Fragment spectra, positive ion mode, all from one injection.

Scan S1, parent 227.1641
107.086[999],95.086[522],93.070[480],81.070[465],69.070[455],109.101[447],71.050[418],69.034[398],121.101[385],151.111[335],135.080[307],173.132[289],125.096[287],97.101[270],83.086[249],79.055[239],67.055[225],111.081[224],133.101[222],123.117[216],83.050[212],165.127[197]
C13H24O4, [M+H-H2O]+: Brassylic acid or an isomer (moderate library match). C(CCCCCCCCCCC(=O)O)C(=O)O Lipid shorthand: FA 13:1;O2. The spectrum does not place double bonds or branches. (Lipids and lipid-like molecules / Fatty Acyls). It comes off at 117 s.
Peak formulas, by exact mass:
- 173.132 C13H17+ loss of 3 H2O
- 125.096 C8H13O+ loss of C5H10O2
- 123.117 C9H15+ loss of C4H8O3
- 111.081 C7H11O+ loss of C6H12O2
- 109.101 C8H13+ loss of C5H10O3
- 107.086 C8H11+ loss of C5H12O3
- 97.101 C7H13+ loss of C6H10O3
- 95.086 C7H11+ loss of C6H12O3
- 93.070 C7H9+ loss of C6H14O3
- 83.086 C6H11+ loss of C7H12O3
- 83.050 C5H7O+ loss of C8H16O2
- 81.070 C6H9+ loss of C7H14O3
- 79.055 C6H7+ loss of C7H16O3

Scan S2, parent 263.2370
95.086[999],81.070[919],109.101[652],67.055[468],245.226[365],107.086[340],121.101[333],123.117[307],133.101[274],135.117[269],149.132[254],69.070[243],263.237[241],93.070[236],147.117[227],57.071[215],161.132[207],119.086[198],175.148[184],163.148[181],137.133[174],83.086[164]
FA 18:2, C18H32O2, [M+H-H2O]+ (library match). Belongs to fatty acid. It comes off at 441 s.
Peak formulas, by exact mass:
- 263.237 C18H31O+ precursor
- 245.226 C18H29+ loss of H2O
- 175.148 C13H19+ loss of C5H12O
- 163.148 C12H19+ loss of C6H12O
- 161.132 C12H17+ loss of C6H14O
- 149.132 C11H17+ loss of C7H14O
- 147.117 C11H15+ loss of C7H16O
- 137.133 C10H17+ loss of C8H14O
- 123.117 C9H15+ loss of C9H16O
- 119.086 C9H11+ loss of C9H20O
- 109.101 C8H13+ loss of C10H18O
- 107.086 C8H11+ loss of C10H20O
- 95.086 C7H11+ loss of C11H20O
- 93.070 C7H9+ loss of C11H22O
- 83.086 C6H11+ loss of C12H20O
- 81.070 C6H9+ loss of C12H22O

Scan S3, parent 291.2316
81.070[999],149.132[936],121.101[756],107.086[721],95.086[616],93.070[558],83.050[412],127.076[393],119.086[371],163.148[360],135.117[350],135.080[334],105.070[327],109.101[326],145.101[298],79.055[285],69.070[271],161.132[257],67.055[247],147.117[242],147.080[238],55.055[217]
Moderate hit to Androsterone, OC1CCC2(C)C(CCC3C4CCC(=O)C4(C)CCC32)C1; C19H30O2 as [M+H]+. The formula is firmer than the structure. The isomer Dihydrotestosterone (CC12CCC3C(CCC4CC(=O)CCC43C)C1CCC2O) fits about as well. It comes off at 295 s.
Peak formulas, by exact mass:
- 161.132 C12H17+ loss of C7H14O2
- 149.132 C11H17+ loss of C8H14O2
- 147.117 C11H15+ loss of C8H16O2
- 145.101 C11H13+ loss of C8H18O2
- 119.086 C9H11+ loss of C10H20O2
- 109.101 C8H13+ loss of C11H18O2
- 107.086 C8H11+ loss of C11H20O2
- 105.070 C8H9+ loss of C11H22O2
- 95.086 C7H11+ loss of C12H20O2
- 93.070 C7H9+ loss of C12H22O2
- 81.070 C6H9+
- 79.055 C6H7+
- 69.070 C5H9+
- 67.055 C5H7+
- 55.055 C4H7+

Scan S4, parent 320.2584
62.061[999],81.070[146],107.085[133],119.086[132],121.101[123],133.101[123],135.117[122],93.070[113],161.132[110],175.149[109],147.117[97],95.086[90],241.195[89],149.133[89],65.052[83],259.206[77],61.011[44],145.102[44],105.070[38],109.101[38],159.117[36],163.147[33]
Lipid: NAE 18:4 (C20H33NO2, [M+H]+). It comes off at 274 s.
Peak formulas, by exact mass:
- 259.206 C18H27O+ loss of C2H7NO
- 241.195 C18H25+ loss of C2H9NO2
- 175.149 C13H19+ loss of C7H15NO2
- 161.132 C12H17+ loss of C8H17NO2
- 149.133 C11H17+ loss of C9H17NO2
- 147.117 C11H15+ loss of C9H19NO2
- 145.102 C11H13+ loss of C9H21NO2
- 119.086 C9H11+
- 107.085 C8H11+
- 95.086 C7H11+
- 93.070 C7H9+
- 81.070 C6H9+
- 62.061 C2H8NO+

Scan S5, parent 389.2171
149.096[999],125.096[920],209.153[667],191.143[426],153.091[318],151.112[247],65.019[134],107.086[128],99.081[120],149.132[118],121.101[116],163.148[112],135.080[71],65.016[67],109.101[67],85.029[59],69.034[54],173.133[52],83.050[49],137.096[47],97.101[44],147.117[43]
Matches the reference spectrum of icariside B5. Formula C19H32O8, ion [M+H]+, structure CC1=CC(=O)CC(C)(C)C1(O)CCC(C)OC1OC(CO)C(O)C(O)C1O. No standard was run, so an isomer is possible. It comes off at 100 s.
Peak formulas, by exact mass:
- 209.153 C13H21O2+ loss of C6H12O6
- 191.143 C13H19O+ loss of C6H14O7
- 173.133 C13H17+
- 163.148 C12H19+
- 153.091 C9H13O2+
- 151.112 C10H15O+
- 149.132 C11H17+
- 149.096 C10H13O+
- 147.117 C11H15+
- 137.096 C9H13O+
- 135.080 C9H11O+
- 125.096 C8H13O+
- 109.101 C8H13+
- 107.086 C8H11+
- 99.081 C6H11O+
- 97.101 C7H13+
- 85.029 C4H5O2+
- 83.050 C5H7O+

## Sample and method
Sample origin: Euphorbiaceae
Acquired on: Q-Exactive Plus
Preparation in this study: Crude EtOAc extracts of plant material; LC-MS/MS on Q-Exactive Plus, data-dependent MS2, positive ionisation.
Sample metadata: material: plant crude extract; method: Q-Exactive Plus, ddMS2, positive mode; setting: New Caledonia; extract: ethyl acetate
Dataset: New Caledonian Euphorbiaceae part2
